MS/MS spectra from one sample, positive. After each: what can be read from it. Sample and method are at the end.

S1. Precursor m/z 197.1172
(81.070, 6) = C6H9+ / (91.054, 6) = C7H7+ / (93.070, 10) = C7H9+ / (95.049, 11) = C6H7O+ / (95.085, 8) = C7H11+ / (105.070, 9) = C8H9+ (loss of C3H8O3) / (107.085, 35) = C8H11+ (loss of C3H6O3) / (109.065, 8) = C7H9O+ (loss of C4H8O2) / (109.101, 12) = C8H13+ (loss of C3H4O3) / (119.085, 9) = C9H11+ (loss of C2H6O3) / (123.080, 9) = C8H11O+ (loss of C3H6O2) / (133.101, 35) = C10H13+ (loss of CH2O2 + H2O) / (135.117, 52) = C10H15+ (loss of CH2O3) / (137.060, 13) = C8H9O2+ (loss of C3H8O) / (137.096, 13) = C9H13O+ (loss of C2H4O2) / (151.075, 8) = C9H11O2+ (loss of C2H6O) / (151.112, 11) = C10H15O+ (loss of CH2O2) / (155.107, 7) / (161.096, 30) = C11H13O+ (loss of 2 H2O) / (179.073, 5) / (179.106, 100) = C11H15O2+ (loss of H2O) / (197.117, 93) = precursor
Assignment: Putatively Loliolide (C11H16O3, [M+H]+): CC1(C)CC(O)CC2(C)OC(=O)C=C12 A positional isomer or stereoisomer could give the same spectrum. Compound class: Organoheterocyclic compounds / Benzofurans. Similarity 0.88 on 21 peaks. Elutes at 854 s.

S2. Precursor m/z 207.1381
(95.049, 19) = C6H7O+ / (105.070, 12) = C8H9+ / (107.085, 14) = C8H11+ / (109.065, 23) = C7H9O+ (loss of C6H10O) / (111.080, 11) = C7H11O+ (loss of C6H8O) / (119.086, 21) = C9H11+ (loss of C4H8O2) / (121.101, 11) / (123.080, 20) = C8H11O+ (loss of C5H8O) / (133.101, 13) = C10H13+ (loss of C3H6O2) / (137.060, 12) = C8H9O2+ (loss of C5H10) / (137.096, 13) = C9H13O+ (loss of C4H6O) / (147.081, 15) = C10H11O+ (loss of C3H8O) / (147.117, 23) = C11H15+ (loss of C2H4O2) / (149.096, 31) = C10H13O+ (loss of C3H6O) / (151.075, 43) = C9H11O2+ (loss of C4H8) / (161.096, 17) = C11H13O+ (loss of C2H6O) / (161.133, 14) = C12H17+ (loss of CH2O2) / (165.091, 11) = C10H13O2+ (loss of C3H6) / (165.127, 51) = C11H17O+ (loss of C2H2O) / (189.090, 15) / (189.128, 32) = C13H17O+ (loss of H2O) / (207.138, 100) = precursor
Assignment: Ion formula C13H19O2+; adduct and structure open. Confidence 1.00. Elutes at 851 s.

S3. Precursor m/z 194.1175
(82.933, 2) / (91.054, 11) = C7H7+ / (107.049, 3) = C7H7O+ (loss of C4H9NO) / (118.954, 2) / (134.060, 4) = C8H8NO+ (loss of C3H8O) / (135.044, 50) = C8H7O2+ (loss of C3H9N) / (141.970, 4) / (142.978, 4) / (152.070, 2) / (170.973, 9) / (176.070, 2) / (194.117, 100) = precursor
Assignment: Ion formula C11H16NO2+; adduct and structure open. Confidence 0.99. Elutes at 857 s.

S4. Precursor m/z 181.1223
(79.054, 3) = C6H7+ / (81.070, 3) = C6H9+ / (83.049, 3) / (93.070, 7) = C7H9+ (loss of C4H8O2) / (95.049, 3) / (95.085, 6) = C7H11+ (loss of C4H6O2) / (107.086, 13) = C8H11+ (loss of C3H6O2) / (111.968, 6) / (119.085, 2) = C9H11+ (loss of C2H6O2) / (121.065, 5) = C8H9O+ (loss of C3H8O) / (121.101, 13) / (123.080, 3) = C8H11O+ (loss of C3H6O) / (125.060, 7) = C7H9O2+ (loss of C4H8) / (129.979, 3) / (135.080, 7) / (135.117, 20) = C10H15+ (loss of CH2O2) / (139.075, 6) = C8H11O2+ (loss of C3H6) / (145.101, 6) = C11H13+ (loss of 2 H2O) / (163.075, 3) / (163.112, 22) = C11H15O+ (loss of H2O) / (164.070, 3) / (181.122, 100) = precursor
Assignment: C11H16O2, [M+H]+: Dihydroactinidiolide or an isomer (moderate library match). CC1(C)CCCC2(C)OC(=O)C=C12. Class: Benzofurans. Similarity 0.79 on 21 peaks. Elutes at 853 s.

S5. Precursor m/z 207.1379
(95.049, 18) = C6H7O+ / (105.070, 15) = C8H9+ / (107.085, 14) = C8H11+ / (109.065, 23) = C7H9O+ (loss of C6H10O) / (111.080, 14) = C7H11O+ (loss of C6H8O) / (119.085, 22) = C9H11+ (loss of C4H8O2) / (121.101, 15) / (123.080, 18) = C8H11O+ (loss of C5H8O) / (133.101, 14) = C10H13+ (loss of C3H6O2) / (137.060, 16) = C8H9O2+ (loss of C5H10) / (137.096, 14) = C9H13O+ (loss of C4H6O) / (147.080, 16) = C10H11O+ (loss of C3H8O) / (147.117, 24) = C11H15+ (loss of C2H4O2) / (149.096, 25) = C10H13O+ (loss of C3H6O) / (151.075, 44) = C9H11O2+ (loss of C4H8) / (161.096, 18) = C11H13O+ (loss of C2H6O) / (161.132, 12) = C12H17+ (loss of CH2O2) / (165.091, 12) = C10H13O2+ (loss of C3H6) / (165.127, 51) = C11H17O+ (loss of C2H2O) / (189.091, 16) / (189.127, 28) = C13H17O+ (loss of H2O) / (207.138, 100) = precursor
Assignment: Ion formula C13H19O2+; adduct and structure open. Confidence 1.00. Elutes at 857 s.

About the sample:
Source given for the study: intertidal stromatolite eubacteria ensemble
Acquired on: Q Exactive
Preparation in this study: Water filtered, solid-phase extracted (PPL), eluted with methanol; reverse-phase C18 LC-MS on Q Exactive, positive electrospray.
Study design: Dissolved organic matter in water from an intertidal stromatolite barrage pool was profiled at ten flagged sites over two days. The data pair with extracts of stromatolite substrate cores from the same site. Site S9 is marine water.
Extract: methanol (100%)
Method: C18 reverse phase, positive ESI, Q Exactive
Site: S10
Setting: stromatolite barrage pool
Material: pool water (dissolved organic matter)
Study: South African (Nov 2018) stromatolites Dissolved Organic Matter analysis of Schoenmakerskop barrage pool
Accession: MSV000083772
